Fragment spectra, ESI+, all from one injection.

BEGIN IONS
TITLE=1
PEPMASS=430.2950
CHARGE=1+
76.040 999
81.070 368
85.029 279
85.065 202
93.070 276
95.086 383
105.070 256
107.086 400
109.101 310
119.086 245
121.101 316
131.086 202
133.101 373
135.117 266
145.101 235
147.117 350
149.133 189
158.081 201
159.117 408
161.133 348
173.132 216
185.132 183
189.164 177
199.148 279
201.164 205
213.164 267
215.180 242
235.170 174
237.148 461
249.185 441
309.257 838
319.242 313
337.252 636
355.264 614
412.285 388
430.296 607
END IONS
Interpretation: Level 3: related to the [M+H-H2O]+ ion of glycohyocholic acid, CC(CCC(=O)NCC(=O)O)C1CCC2C3C(O)C(O)C4CC(O)CCC4(C)C3CCC12C, with -H2O (-18.0106 Da). Ion formula C26H40NO4+. The scaffold is a hypothesis. Observed at 221 s.
Peak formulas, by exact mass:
430.296: C26H40NO4+ (precursor)
412.285: C26H38NO3+
355.264: C24H35O2+
337.252: C24H33O+
319.242: C24H31+
309.257: C23H33+
215.180: C16H23+
213.164: C16H21+
199.148: C15H19+
185.132: C14H17+
173.132: C13H17+
161.133: C12H17+
159.117: C12H15+
158.081: C7H12NO3+
149.133: C11H17+
147.117: C11H15+
145.101: C11H13+
135.117: C10H15+
133.101: C10H13+
131.086: C10H11+
121.101: C9H13+
119.086: C9H11+
109.101: C8H13+
107.086: C8H11+
105.070: C8H9+
95.086: C7H11+
85.065: C5H9O+
81.070: C6H9+
76.040: C2H6NO2+

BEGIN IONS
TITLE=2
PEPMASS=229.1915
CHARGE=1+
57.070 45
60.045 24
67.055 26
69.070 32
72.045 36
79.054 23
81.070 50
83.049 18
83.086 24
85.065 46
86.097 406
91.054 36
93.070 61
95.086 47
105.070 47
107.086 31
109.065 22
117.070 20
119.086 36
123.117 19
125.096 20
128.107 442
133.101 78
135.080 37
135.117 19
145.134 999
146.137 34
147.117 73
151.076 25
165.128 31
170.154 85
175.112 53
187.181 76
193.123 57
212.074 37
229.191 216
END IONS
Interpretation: Ion C12H25N2O2+, likely [M+H]+ of C12H24N2O2; structure open. Class: Carboximidic acids and derivatives. Confidence 0.95. Observed at 141 s.
Peak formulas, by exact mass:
229.191: C12H25N2O2+ (precursor)
187.181: C10H23N2O+
170.154: C10H20NO+
147.117: C11H15+
145.134: C7H17N2O+
133.101: C10H13+
128.107: C7H14NO+
105.070: C8H9+
95.086: C7H11+
93.070: C7H9+
86.097: C5H12N+
85.065: C5H9O+
81.070: C6H9+
57.070: C4H9+
Possible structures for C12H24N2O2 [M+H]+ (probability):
0.16 CCCCC(=O)NCCCCCNC(C)=O (in silico)
0.07 CC(=O)NCCCCCNC(=O)CC(C)C (in silico)
0.77 not listed

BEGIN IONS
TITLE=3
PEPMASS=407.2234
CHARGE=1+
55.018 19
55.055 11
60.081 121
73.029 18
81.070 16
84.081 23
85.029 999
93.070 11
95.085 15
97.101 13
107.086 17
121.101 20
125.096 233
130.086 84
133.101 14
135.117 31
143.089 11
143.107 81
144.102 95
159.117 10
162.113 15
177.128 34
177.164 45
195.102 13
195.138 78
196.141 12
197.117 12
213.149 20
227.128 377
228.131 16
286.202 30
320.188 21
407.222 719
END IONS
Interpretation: Ion C18H35N2O6S+, likely [M+H]+ of C18H34N2O6S; structure open. Confidence 0.91. Observed at 124 s.
Peak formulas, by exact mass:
407.222: C18H35N2O6S+ (precursor)
227.128: C12H19O4+
195.138: C12H19O2+
177.164: C13H21+
144.102: C7H14NO2+
143.107: C8H15O2+
130.086: C6H12NO2+
125.096: C8H13O+
85.029: C4H5O2+
60.081: C3H10N+
Possible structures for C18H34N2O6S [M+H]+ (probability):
0.19 CCCCCC(CC(=O)OC(CC(=O)[O-])C[N+](C)(C)C)SCC(N)C(=O)O (in silico)
0.81 not listed

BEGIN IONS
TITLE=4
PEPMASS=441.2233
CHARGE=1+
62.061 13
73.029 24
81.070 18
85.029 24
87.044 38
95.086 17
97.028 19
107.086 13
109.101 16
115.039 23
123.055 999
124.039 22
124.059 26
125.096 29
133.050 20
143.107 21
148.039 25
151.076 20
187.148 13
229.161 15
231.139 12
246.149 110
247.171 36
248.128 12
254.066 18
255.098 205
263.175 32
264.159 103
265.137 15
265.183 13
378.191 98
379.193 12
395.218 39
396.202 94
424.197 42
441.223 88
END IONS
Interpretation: Ion formula C21H33N2O8+; adduct and structure open. Confidence 0.93. Observed at 189 s.
Peak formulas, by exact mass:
441.223: C21H33N2O8+ (precursor)
424.197: C21H30NO8+
396.202: C20H30NO7+
378.191: C20H28NO6+
264.159: C15H22NO3+
255.098: C11H15N2O5+
246.149: C15H20NO2+
123.055: C6H7N2O+

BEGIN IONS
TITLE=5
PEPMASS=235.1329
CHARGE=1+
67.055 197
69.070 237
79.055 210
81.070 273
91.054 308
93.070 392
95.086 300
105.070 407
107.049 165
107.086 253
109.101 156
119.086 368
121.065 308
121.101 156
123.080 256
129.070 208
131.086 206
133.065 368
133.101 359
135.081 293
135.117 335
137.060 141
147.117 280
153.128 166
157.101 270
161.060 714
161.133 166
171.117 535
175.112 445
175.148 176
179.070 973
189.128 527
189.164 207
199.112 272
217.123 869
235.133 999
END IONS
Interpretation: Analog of Terrecyclic Acid (C=C1C(=O)CC2C3CCC(C(=O)O)C12CC3(C)C); mass difference -14.0157, -CH2. Ion C14H19O3+, neutral C14H18O3. The scaffold is a hypothesis. Observed at 202 s.
Peak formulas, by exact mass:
235.133: C14H19O3+ (precursor)
217.123: C14H17O2+
199.112: C14H15O+
189.128: C13H17O+
179.070: C10H11O3+
175.112: C12H15O+
171.117: C13H15+
161.133: C12H17+
161.060: C10H9O2+
157.101: C12H13+
147.117: C11H15+
137.060: C8H9O2+
135.117: C10H15+
133.101: C10H13+
133.065: C9H9O+
131.086: C10H11+
129.070: C10H9+
123.080: C8H11O+
121.101: C9H13+
119.086: C9H11+
107.086: C8H11+
105.070: C8H9+
95.086: C7H11+
93.070: C7H9+
91.054: C7H7+
81.070: C6H9+
79.055: C6H7+

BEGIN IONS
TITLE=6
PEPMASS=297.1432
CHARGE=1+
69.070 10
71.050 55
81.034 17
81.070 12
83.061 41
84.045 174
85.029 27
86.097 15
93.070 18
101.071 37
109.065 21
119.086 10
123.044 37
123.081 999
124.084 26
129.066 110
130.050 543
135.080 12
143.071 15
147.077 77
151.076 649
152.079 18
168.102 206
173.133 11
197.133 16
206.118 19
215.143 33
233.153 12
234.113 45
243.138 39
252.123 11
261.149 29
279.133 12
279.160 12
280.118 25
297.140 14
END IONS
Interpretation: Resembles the [M+H]+ spectrum of a known compound (NC(=O)CCC(NC(=O)CCc1ccccc1)C(=O)O, m/z 279.1339); the precursor differs by +H2O. Ion formula C14H21N2O5+. Reads as water added: a hydrated form, or a less dehydrated ion of the same compound. The scaffold is a hypothesis. Observed at 167 s.
Peak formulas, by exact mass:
280.118: C14H18NO5+
279.133: C14H19N2O4+
168.102: C9H14NO2+
151.076: C9H11O2+
147.077: C5H11N2O3+
130.050: C5H8NO3+
129.066: C5H9N2O2+
123.081: C8H11O+
119.086: C9H11+
109.065: C7H9O+
101.071: C4H9N2O+
84.045: C4H6NO+
83.061: C4H7N2+

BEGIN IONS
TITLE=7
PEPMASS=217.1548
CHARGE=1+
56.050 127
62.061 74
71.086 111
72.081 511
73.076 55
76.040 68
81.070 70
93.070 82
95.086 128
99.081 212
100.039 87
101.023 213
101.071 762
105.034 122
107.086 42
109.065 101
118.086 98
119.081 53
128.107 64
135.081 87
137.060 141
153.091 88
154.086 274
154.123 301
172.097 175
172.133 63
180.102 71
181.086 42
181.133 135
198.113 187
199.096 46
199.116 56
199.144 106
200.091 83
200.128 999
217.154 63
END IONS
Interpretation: Ion C10H21N2O3+, likely [M+H]+ of C10H20N2O3; structure open. Class: Carboxylic acids and derivatives. Confidence 0.93. Observed at 78 s.
Peak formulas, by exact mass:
217.154: C10H21N2O3+ (precursor)
200.128: C10H18NO3+
199.144: C10H19N2O2+
181.133: C10H17N2O+
172.133: C9H18NO2+
172.097: C8H14NO3+
154.123: C9H16NO+
154.086: C8H12NO2+
153.091: C9H13O2+
135.081: C9H11O+
128.107: C7H14NO+
119.081: C4H11N2O2+
118.086: C5H12NO2+
109.065: C7H9O+
107.086: C8H11+
105.034: C7H5O+
101.071: C4H9N2O+
101.023: C4H5O3+
100.039: C4H6NO2+
99.081: C6H11O+
95.086: C7H11+
93.070: C7H9+
81.070: C6H9+
76.040: C2H6NO2+
73.076: C3H9N2+
72.081: C4H10N+
71.086: C5H11+
62.061: C2H8NO+
56.050: C3H6N+
Possible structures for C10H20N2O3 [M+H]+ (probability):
0.15 CCCCCC(=O)NC(CCN)C(=O)O (in silico)
0.85 not listed

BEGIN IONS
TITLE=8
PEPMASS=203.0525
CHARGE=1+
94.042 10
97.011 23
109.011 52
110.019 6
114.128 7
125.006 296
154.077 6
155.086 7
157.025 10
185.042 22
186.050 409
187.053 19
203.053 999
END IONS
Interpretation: Diphenylsulfoxide, C12H10OS, [M+H]+, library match (level 2). SMILES O=S(c1ccccc1)c1ccccc1. Class: Benzene and substituted derivatives. Observed at 214 s.
Peak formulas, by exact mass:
203.053: C12H11OS+ (precursor)
186.050: C12H10S+•
185.042: C12H9S+
155.086: C12H11+
125.006: C6H5OS+ from *S(=O)c1ccccc1
109.011: C6H5S+
97.011: C5H5S+

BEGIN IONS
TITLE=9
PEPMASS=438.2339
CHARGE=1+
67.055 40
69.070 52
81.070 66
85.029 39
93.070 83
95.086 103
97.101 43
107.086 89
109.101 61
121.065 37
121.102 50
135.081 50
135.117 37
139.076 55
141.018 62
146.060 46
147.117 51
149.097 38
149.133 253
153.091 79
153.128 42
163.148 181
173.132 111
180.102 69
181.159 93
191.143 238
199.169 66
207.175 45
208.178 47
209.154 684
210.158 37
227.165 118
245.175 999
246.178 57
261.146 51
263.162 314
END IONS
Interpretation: Ion C19H36NO10+, likely [M+NH4]+ of C19H32O10; structure open. Confidence 0.98. Observed at 222 s.
Peak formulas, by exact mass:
245.175: C13H25O4+
227.165: C13H23O3+
209.154: C13H21O2+
207.175: C14H23O+
199.169: C12H23O2+
191.143: C13H19O+
181.159: C12H21O+
180.102: C10H14NO2+
173.132: C13H17+
163.148: C12H19+
153.128: C10H17O+
153.091: C9H13O2+
149.133: C11H17+
147.117: C11H15+
141.018: C6H5O4+
139.076: C8H11O2+
135.081: C9H11O+
121.102: C9H13+
109.101: C8H13+
107.086: C8H11+
97.101: C7H13+
95.086: C7H11+
93.070: C7H9+
81.070: C6H9+
69.070: C5H9+

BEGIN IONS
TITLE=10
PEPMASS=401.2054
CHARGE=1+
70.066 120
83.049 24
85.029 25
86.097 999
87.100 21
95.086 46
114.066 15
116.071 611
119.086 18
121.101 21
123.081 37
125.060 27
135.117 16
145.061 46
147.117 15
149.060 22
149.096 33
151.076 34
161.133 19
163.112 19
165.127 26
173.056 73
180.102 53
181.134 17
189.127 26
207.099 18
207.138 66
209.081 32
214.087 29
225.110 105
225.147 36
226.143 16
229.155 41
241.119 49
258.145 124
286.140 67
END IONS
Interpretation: Ion C17H29N4O7+, likely [M+H]+ of C17H28N4O7; structure open. Confidence 0.98. Observed at 112 s.
Peak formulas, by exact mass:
286.140: C12H20N3O5+
258.145: C11H20N3O4+
241.119: C11H17N2O4+
229.155: C11H21N2O3+
225.110: C10H15N3O3+•
207.138: C13H19O2+
180.102: C10H14NO2+
173.056: C6H9N2O4+
145.061: C5H9N2O3+
116.071: C5H10NO2+
95.086: C7H11+
86.097: C5H12N+
70.066: C4H8N+

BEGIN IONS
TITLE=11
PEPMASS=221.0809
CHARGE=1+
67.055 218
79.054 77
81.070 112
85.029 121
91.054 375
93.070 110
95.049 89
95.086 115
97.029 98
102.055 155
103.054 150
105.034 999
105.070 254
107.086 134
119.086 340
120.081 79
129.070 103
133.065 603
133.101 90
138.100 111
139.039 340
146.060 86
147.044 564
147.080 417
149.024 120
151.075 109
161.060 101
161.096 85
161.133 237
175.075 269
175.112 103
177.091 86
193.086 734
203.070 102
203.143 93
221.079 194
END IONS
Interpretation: Ion formula C12H13O4+; adduct and structure open. Confidence 1.00. Observed at 136 s.
Peak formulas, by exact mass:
221.079: C12H13O4+ (precursor)
203.070: C12H11O3+
193.086: C11H13O3+
177.091: C11H13O2+
175.075: C11H11O2+
161.060: C10H9O2+
151.075: C9H11O2+
149.024: C8H5O3+
147.080: C10H11O+
147.044: C9H7O2+
139.039: C7H7O3+
133.101: C10H13+
133.065: C9H9O+
129.070: C10H9+
119.086: C9H11+
107.086: C8H11+
105.070: C8H9+
105.034: C7H5O+
103.054: C8H7+
97.029: C5H5O2+
95.049: C6H7O+
93.070: C7H9+
91.054: C7H7+
85.029: C4H5O2+
81.070: C6H9+
79.054: C6H7+
67.055: C5H7+

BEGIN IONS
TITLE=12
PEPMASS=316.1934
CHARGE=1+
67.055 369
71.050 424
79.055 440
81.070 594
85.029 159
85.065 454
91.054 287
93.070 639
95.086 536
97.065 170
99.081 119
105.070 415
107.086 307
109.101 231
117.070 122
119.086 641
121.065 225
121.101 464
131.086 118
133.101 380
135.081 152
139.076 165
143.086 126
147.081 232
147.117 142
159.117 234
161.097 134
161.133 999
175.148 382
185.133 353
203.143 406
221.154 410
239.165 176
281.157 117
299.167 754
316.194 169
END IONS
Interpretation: Best ion formula, uncertain: C16H30NO3S+. Confidence 0.78. Observed at 187 s.
Peak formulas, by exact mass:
316.194: C16H30NO3S+ (precursor)
299.167: C16H27O3S+
281.157: C16H25O2S+
239.165: C14H23O3+
221.154: C14H21O2+
203.143: C14H19O+
185.133: C14H17+
175.148: C13H19+
161.133: C12H17+
161.097: C11H13O+
159.117: C12H15+
147.117: C11H15+
147.081: C10H11O+
143.086: C11H11+
139.076: C8H11O2+
135.081: C9H11O+
133.101: C10H13+
131.086: C10H11+
121.101: C9H13+
121.065: C8H9O+
119.086: C9H11+
117.070: C9H9+
109.101: C8H13+
107.086: C8H11+
105.070: C8H9+
99.081: C6H11O+
97.065: C6H9O+
95.086: C7H11+
93.070: C7H9+
91.054: C7H7+
85.065: C5H9O+
85.029: C4H5O2+
81.070: C6H9+
79.055: C6H7+
71.050: C4H7O+
67.055: C5H7+

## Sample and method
Species: Homo sapiens
Mass spectrometer: Q Exactive
Clinical group: healthy
Method: C18 positive ESI, Q Exactive
Material: urine
Extract: methanol
Title: Amerindians UrbanizationGradient
Keywords: feces, urine, skin, urban
